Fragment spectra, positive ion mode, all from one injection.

{"title": "S1", "precursor": 165.0548, "precursorCharge": "1+", "peak_mz": [147.044, 119.049, 91.055, 119.019, 142.035, 101.009], "relInt": [100, 45, 19, 3, 3, 2], "assignment": ["C9H7O2+ (loss of H2O)", "C8H7O+ (loss of CH2O2)", "C7H7+ (loss of C2H2O3)", "", "", ""]}
Call: [M+H]+ of p-coumaric acid (C9H8O3); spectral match. O=C(O)C=Cc1ccc(O)cc1 The isomer 3-hydroxycinnamic acid (O=C(O)C=Cc1cccc(O)c1) fits about as well. Belongs to Phenylpropanoids and polyketides > Cinnamic acids and derivatives. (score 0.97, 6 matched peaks). Energy setting: 27.5.

{"title": "S2", "precursor": 170.0925, "precursorCharge": "1+", "peak_mz": [96.069, 170.092, 109.076, 126.103, 97.077, 152.071, 95.061, 125.071, 83.061, 134.060, 68.050, 153.065, 128.951, 124.087], "relInt": [100, 83, 71, 27, 23, 11, 10, 10, 7, 7, 4, 4, 3, 2], "assignment": ["", "C7H12N3O2+ precursor", "C6H9N2+ (loss of CH3NO2)", "C6H12N3+ (loss of CO2)", "C5H9N2+ (loss of C2H3NO2)", "", "C5H7N2+ (loss of C2H5NO2)", "C6H9N2O+ (loss of CH3NO)", "C4H7N2+ (loss of C3H5NO2)", "", "C4H6N+ (loss of C3H6N2O2)", "C7H9N2O2+ (loss of NH3)", "", ""]}
Call: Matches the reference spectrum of 3-methylhistidine. Formula C7H11N3O2, ion [M+H]+, structure NC(Cc1cncn1C)C(=O)O. The isomer 1-Methyl-L-histidine (Cn1cnc(CC(N)C(=O)O)c1) fits about as well. Class: Organic acids and derivatives > Carboxylic acids and derivatives. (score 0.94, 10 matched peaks). Energy setting: 27.5.

{"title": "S3", "precursor": 170.0925, "precursorCharge": "1+", "peak_mz": [96.069, 170.093, 109.076, 126.103, 97.077, 152.070, 125.071, 95.061, 134.060, 83.061, 68.050, 153.065, 124.087], "relInt": [100, 82, 74, 28, 24, 13, 10, 9, 9, 7, 5, 4, 2], "assignment": ["", "C7H12N3O2+ precursor", "C6H9N2+ (loss of CH3NO2)", "C6H12N3+ (loss of CO2)", "C5H9N2+ (loss of C2H3NO2)", "", "C6H9N2O+ (loss of CH3NO)", "C5H7N2+ (loss of C2H5NO2)", "", "C4H7N2+ (loss of C3H5NO2)", "C4H6N+ (loss of C3H6N2O2)", "C7H9N2O2+ (loss of NH3)", ""]}
Call: [M+H]+, C7H11N3O2, Cn1cncc1CC(N)C(=O)O, 3-methylhistidine [level 2] Could also be 1-Methyl-L-histidine (Cn1cnc(CC(N)C(=O)O)c1). Compound class: Organic acids and derivatives / Carboxylic acids and derivatives. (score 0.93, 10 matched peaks). Energy setting: 27.5.

{"title": "S4", "precursor": 161.1327, "precursorCharge": "1+", "peak_mz": [119.086, 105.070, 161.133, 133.101, 91.055, 81.071, 93.070, 69.071, 55.055, 79.055, 117.070, 131.086, 67.055, 107.086, 159.117, 95.086, 146.109], "relInt": [100, 67, 66, 34, 16, 16, 9, 8, 5, 5, 5, 4, 3, 3, 3, 2, 2], "assignment": ["C9H11+ (loss of C3H6)", "C8H9+ (loss of C4H8)", "C12H17+ precursor", "C10H13+ (loss of C2H4)", "C7H7+ (loss of C5H10)", "C6H9+ (loss of C6H8)", "C7H9+ (loss of C5H8)", "C5H9+ (loss of C7H8)", "C4H7+ (loss of C8H10)", "C6H7+ (loss of C6H10)", "C9H9+ (loss of C3H8)", "", "", "", "", "", ""]}
Call: The ion is C12H17+. Energy setting: 27.5.

{"title": "S5", "precursor": 163.0601, "precursorCharge": "1+", "peak_mz": [85.029, 69.034, 133.029, 135.044, 132.081, 57.034, 97.029, 127.039, 55.019, 130.065, 95.050, 101.024, 73.029, 121.017, 57.071, 89.060, 102.055, 99.045, 61.029, 106.066, 105.034, 81.034, 105.045, 79.055, 139.027, 117.057, 56.050, 77.039, 53.039, 55.055, 84.081, 115.039, 71.050, 120.081, 109.028, 70.066], "relInt": [100, 78, 28, 26, 26, 25, 24, 23, 20, 18, 18, 15, 15, 15, 14, 13, 12, 11, 10, 10, 9, 8, 8, 8, 7, 7, 6, 5, 5, 5, 4, 4, 4, 4, 3, 3], "assignment": ["C4H5O2+ (loss of C2H6O3)", "C4H5O+ (loss of C2H6O4)", "", "", "", "C3H5O+ (loss of C3H6O4)", "C5H5O2+ (loss of CH6O3)", "C6H7O3+ (loss of 2 H2O)", "C3H3O+ (loss of C3H8O4)", "", "", "C4H5O3+ (loss of C2H6O2)", "C3H5O2+ (loss of C3H6O3)", "", "C4H9+ (loss of C2H2O5)", "C4H9O2+ (loss of C2H2O3)", "", "C5H7O2+ (loss of CH2O2 + H2O)", "C2H5O2+ (loss of C4H6O3)", "", "", "C5H5O+ (loss of CH6O4)", "", "", "", "", "", "", "C4H5+ (loss of C2H6O5)", "C4H7+ (loss of C2H4O5)", "", "", "", "", "", ""]}
Call: The ion is C6H11O5+. Energy setting: 27.5.

{"title": "S6", "precursor": 165.0547, "precursorCharge": "1+", "peak_mz": [91.055, 119.049, 119.019, 142.035, 55.019, 137.060, 101.009, 95.050, 81.071, 109.065, 147.044, 160.046, 137.030, 79.055, 124.025, 165.055, 65.039, 103.055, 82.999, 67.055, 121.065], "relInt": [100, 100, 51, 50, 40, 35, 27, 17, 16, 14, 13, 10, 10, 9, 6, 5, 5, 3, 2, 2, 2], "assignment": ["C7H7+ (loss of C2H2O3)", "C8H7O+ (loss of CH2O2)", "", "", "C3H3O+ (loss of C6H6O2)", "C8H9O2+ (loss of CO)", "", "C6H7O+ (loss of C3H2O2)", "C6H9+ (loss of C3O3)", "C7H9O+ (loss of C2O2)", "C9H7O2+ (loss of H2O)", "", "", "C6H7+ (loss of C3H2O3)", "", "C9H9O3+ precursor", "C5H5+ (loss of C4H4O3)", "", "", "", ""]}
Call: The ion is C9H9O3+. Energy setting: 27.5.

{"title": "S7", "precursor": 165.0547, "precursorCharge": "1+", "peak_mz": [91.055, 119.049, 119.019, 142.035, 55.019, 137.060, 101.009, 81.071, 109.065, 95.050, 147.044, 160.046, 137.030, 79.055, 65.039, 165.055, 124.025, 67.055, 103.054, 121.065], "relInt": [100, 96, 50, 46, 37, 35, 25, 15, 14, 14, 11, 10, 9, 7, 6, 5, 4, 3, 2, 2], "assignment": ["C7H7+ (loss of C2H2O3)", "C8H7O+ (loss of CH2O2)", "", "", "C3H3O+ (loss of C6H6O2)", "C8H9O2+ (loss of CO)", "", "C6H9+ (loss of C3O3)", "C7H9O+ (loss of C2O2)", "C6H7O+ (loss of C3H2O2)", "C9H7O2+ (loss of H2O)", "", "", "C6H7+ (loss of C3H2O3)", "C5H5+ (loss of C4H4O3)", "C9H9O3+ precursor", "", "", "", ""]}
Call: The ion is C9H9O3+. Energy setting: 27.5.

{"title": "S8", "precursor": 163.1119, "precursorCharge": "1+", "peak_mz": [163.112, 148.088, 145.101, 107.050, 79.055, 117.070, 93.070, 107.086, 135.081, 91.055, 105.070, 147.080, 132.081, 121.065, 95.050, 69.071, 130.065, 133.065, 119.086, 135.117, 55.055, 81.070, 121.101, 106.066, 69.917, 69.034, 55.019, 67.055, 95.086, 109.065], "relInt": [100, 11, 7, 5, 4, 3, 3, 3, 2, 2, 2, 2, 2, 2, 1, 1, 1, 1, 1, 1, 1, 1, 1, 1, 1, 1, 1, 1, 1, 1], "assignment": ["C11H15O+ precursor", "C10H12O+•", "C11H13+ (loss of H2O)", "C7H7O+ (loss of C4H8)", "C6H7+ (loss of C5H8O)", "C9H9+ (loss of C2H6O)", "C7H9+ (loss of C4H6O)", "C8H11+ (loss of C3H4O)", "C9H11O+ (loss of C2H4)", "C7H7+ (loss of C4H8O)", "C8H9+ (loss of C3H6O)", "C10H11O+ (loss of CH4)", "", "C8H9O+ (loss of C3H6)", "C6H7O+ (loss of C5H8)", "C5H9+ (loss of C6H6O)", "", "C9H9O+ (loss of C2H6)", "C9H11+ (loss of C2H4O)", "C10H15+ (loss of CO)", "C4H7+ (loss of C7H8O)", "C6H9+ (loss of C5H6O)", "C9H13+ (loss of C2H2O)", "", "", "C4H5O+ (loss of C7H10)", "C3H3O+ (loss of C8H12)", "C5H7+ (loss of C6H8O)", "C7H11+ (loss of C4H4O)", "C7H9O+ (loss of C4H6)"]}
Call: The ion is C11H15O+. Energy setting: 27.5.

{"title": "S9", "precursor": 167.1182, "precursorCharge": "1+", "peak_mz": [150.091, 122.060, 70.066, 121.017, 144.032, 121.084, 94.066, 103.006, 139.027, 162.043, 123.044, 167.118, 107.086, 84.960], "relInt": [100, 70, 19, 17, 12, 8, 5, 5, 5, 4, 4, 3, 3, 2], "assignment": ["C9H12NO+ (loss of NH3)", "C7H8NO+ (loss of C2H7N)", "C4H8N+ (loss of C5H7NO)", "", "", "", "C6H8N+ (loss of C3H7NO)", "", "", "", "", "C9H15N2O+ precursor", "", ""]}
Call: Likely formula C9H14N2O ([M+H]+, ion C9H15N2O+). Energy setting: 27.5.

{"title": "S10", "precursor": 170.0814, "precursorCharge": "1+", "peak_mz": [152.071, 134.060, 96.069, 109.076, 126.103, 170.081, 97.077, 95.061, 124.076, 83.061, 125.071, 68.050, 128.951, 56.966], "relInt": [100, 56, 50, 36, 14, 13, 12, 5, 4, 4, 3, 3, 2, 2], "assignment": ["C8H10NO2+ (loss of H2O)", "C8H8NO+ (loss of 2 H2O)", "", "", "", "C8H12NO3+ precursor", "", "", "C7H10NO+ (loss of CH2O2)", "", "", "", "", ""]}
Call: Likely formula C8H11NO3 ([M+H]+, ion C8H12NO3+). Energy setting: 27.5.
Possible structures for C8H11NO3 [M+H]+ (probability): pyridoxine, Cc1ncc(CO)c(CO)c1O 39%; 2,5-bis(hydroxymethyl)-4-methylpyridin-3-ol, Cc1c(CO)cnc(CO)c1O 4%; other 57%

{"title": "S11", "precursor": 161.1327, "precursorCharge": "1+", "peak_mz": [119.086, 161.133, 133.101, 105.070, 55.055, 91.055, 117.070, 121.101, 69.071, 131.086], "relInt": [100, 20, 18, 15, 6, 6, 3, 3, 2, 2], "assignment": ["C9H11+ (loss of C3H6)", "C12H17+ precursor", "C10H13+ (loss of C2H4)", "C8H9+ (loss of C4H8)", "C4H7+ (loss of C8H10)", "C7H7+ (loss of C5H10)", "", "", "", ""]}
Call: The ion is C12H17+. Energy setting: 27.5.

{"title": "S12", "precursor": 158.0925, "precursorCharge": "1+", "peak_mz": [158.092, 70.066, 112.087, 116.071, 98.976, 116.986, 141.066, 121.017, 134.996, 97.102, 113.071, 95.086, 71.050, 115.087, 95.061, 98.061, 99.045, 144.032, 58.066, 85.077, 56.966, 71.069, 103.006], "relInt": [100, 65, 56, 15, 12, 6, 4, 4, 3, 3, 3, 2, 2, 2, 2, 2, 2, 2, 1, 1, 1, 1, 1], "assignment": ["C6H12N3O2+ precursor", "C4H8N+ (loss of C2H4N2O2)", "C5H10N3+ (loss of CH2O2)", "C5H10NO2+ (loss of CH2N2)", "", "", "C6H9N2O2+ (loss of NH3)", "", "", "", "C5H9N2O+ (loss of CH3NO)", "", "", "", "", "", "", "", "", "", "", "", ""]}
Call: Likely formula C6H11N3O2 ([M+H]+, ion C6H12N3O2+). Class: Carboxylic acids and derivatives. Energy setting: 27.5.
Possible structures for C6H11N3O2 [M+H]+ (probability): 2-amino-5-(cyanoamino)pentanoic acid, N#CNCCCC(N)C(=O)O 30%; NC1=NCCCC(C(=O)O)N1 23%; 2-amino-2-(propyliminomethylimino)acetic acid, CCCN=CN=C(N)C(=O)O 4%; other 43%

{"title": "S13", "precursor": 170.1177, "precursorCharge": "1+", "peak_mz": [86.097, 128.107, 170.118, 57.071], "relInt": [100, 23, 5, 2], "assignment": ["C5H12N+ (loss of C4H4O2)", "C7H14NO+ (loss of C2H2O)", "C9H16NO2+ precursor", ""]}
Call: The ion is C9H16NO2+. Energy setting: 27.5.
Possible structures for C9H17NO3 [M+H-H2O]+ (probability): 3-[acetyl(butyl)amino]propanoic acid, CCCCN(CCC(=O)O)C(C)=O 10%; other 90%

{"title": "S14", "precursor": 169.1225, "precursorCharge": "1+", "peak_mz": [169.122, 109.065, 85.065, 123.117, 81.071, 109.102, 69.034, 151.112, 67.055, 71.050, 121.101, 139.112, 95.086, 57.071, 69.071, 107.086, 111.081, 113.060, 83.050, 123.081, 95.050, 79.055, 55.055, 93.071, 97.065, 105.070, 55.019, 83.086, 85.029, 133.101, 125.097, 57.034, 97.102, 59.050, 99.044, 151.075], "relInt": [100, 94, 92, 78, 66, 61, 44, 37, 36, 30, 25, 24, 22, 21, 20, 19, 19, 17, 16, 16, 16, 13, 12, 9, 9, 9, 9, 8, 8, 8, 7, 6, 6, 6, 5, 5], "assignment": ["C10H17O2+ precursor", "C7H9O+ (loss of C3H8O)", "C5H9O+ (loss of C5H8O)", "C9H15+ (loss of CH2O2)", "C6H9+ (loss of C4H8O2)", "C8H13+ (loss of C2H4O2)", "C4H5O+ (loss of C6H12O)", "C10H15O+ (loss of H2O)", "C5H7+ (loss of C5H10O2)", "C4H7O+ (loss of C6H10O)", "C9H13+ (loss of CH4O2)", "C9H15O+ (loss of CH2O)", "C7H11+ (loss of C3H6O2)", "C4H9+ (loss of C6H8O2)", "C5H9+ (loss of C5H8O2)", "C8H11+ (loss of C2H6O2)", "C7H11O+ (loss of C3H6O)", "C6H9O2+ (loss of C4H8)", "C5H7O+ (loss of C5H10O)", "C8H11O+ (loss of C2H6O)", "C6H7O+ (loss of C4H10O)", "C6H7+ (loss of C4H10O2)", "C4H7+ (loss of C6H10O2)", "C7H9+ (loss of C3H8O2)", "C6H9O+ (loss of C4H8O)", "C8H9+ (loss of C2H8O2)", "C3H3O+ (loss of C7H14O)", "C6H11+ (loss of C4H6O2)", "C4H5O2+ (loss of C6H12)", "C10H13+ (loss of 2 H2O)", "C8H13O+ (loss of C2H4O)", "C3H5O+ (loss of C7H12O)", "C7H13+ (loss of C3H4O2)", "C3H7O+ (loss of C7H10O)", "C5H7O2+ (loss of C5H10)", ""]}
Call: The ion is C10H17O2+. Energy setting: 27.5.

{"title": "S15", "precursor": 164.1073, "precursorCharge": "1+", "peak_mz": [136.112, 108.081, 164.107, 119.019, 142.035, 107.073, 101.009, 137.030, 160.046], "relInt": [100, 34, 18, 14, 13, 6, 4, 4, 3], "assignment": ["C9H14N+ (loss of CO)", "C7H10N+ (loss of C3H4O)", "C10H14NO+ precursor", "", "", "", "", "", ""]}
Call: Likely formula C10H13NO ([M+H]+, ion C10H14NO+). Energy setting: 27.5.

{"title": "S16", "precursor": 166.0865, "precursorCharge": "1+", "peak_mz": [120.081, 103.055, 120.020, 143.036, 131.049, 107.050, 166.086], "relInt": [100, 9, 3, 3, 2, 2, 2], "assignment": ["C8H10N+ (loss of CH2O2)", "C8H7+ (loss of CH5NO2)", "", "", "C9H7O+ (loss of H2O + NH3)", "C7H7O+ (loss of C2H5NO)", "C9H12NO2+ precursor"]}
Call: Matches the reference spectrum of Phenylalanine. Formula C9H11NO2, ion [M+H]+, structure NC(Cc1ccccc1)C(=O)O. Class: Organic acids and derivatives / Carboxylic acids and derivatives. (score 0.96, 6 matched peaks). Energy setting: 27.5.

{"title": "S17", "precursor": 165.0548, "precursorCharge": "1+", "peak_mz": [147.044, 119.049, 91.055], "relInt": [100, 46, 21], "assignment": ["C9H7O2+ (loss of H2O)", "C8H7O+ (loss of CH2O2)", "C7H7+ (loss of C2H2O3)"]}
Call: C9H8O3, seen as [M+H]+. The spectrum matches p-coumaric acid, C(=Cc1ccc(O)cc1)C(=O)O (MSI level 2). The isomer 3-hydroxycinnamic acid (O=C(O)C=Cc1cccc(O)c1) fits about as well. Belongs to Phenylpropanoids and polyketides / Cinnamic acids and derivatives. Energy setting: 27.5.

{"title": "S18", "precursor": 166.0864, "precursorCharge": "1+", "peak_mz": [120.081, 103.055, 131.049, 121.085], "relInt": [100, 8, 2, 2], "assignment": ["C8H10N+ (loss of CH2O2)", "C8H7+ (loss of CH5NO2)", "C9H7O+ (loss of H2O + NH3)", ""]}
Call: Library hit: Phenylalanine; C9H11NO2; [M+H]+; NC(Cc1ccccc1)C(=O)O. Belongs to Organic acids and derivatives > Carboxylic acids and derivatives. Energy setting: 27.5.

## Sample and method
Organism listed for the study: Pinellia ternata
MS platform: Q Exactive
Project: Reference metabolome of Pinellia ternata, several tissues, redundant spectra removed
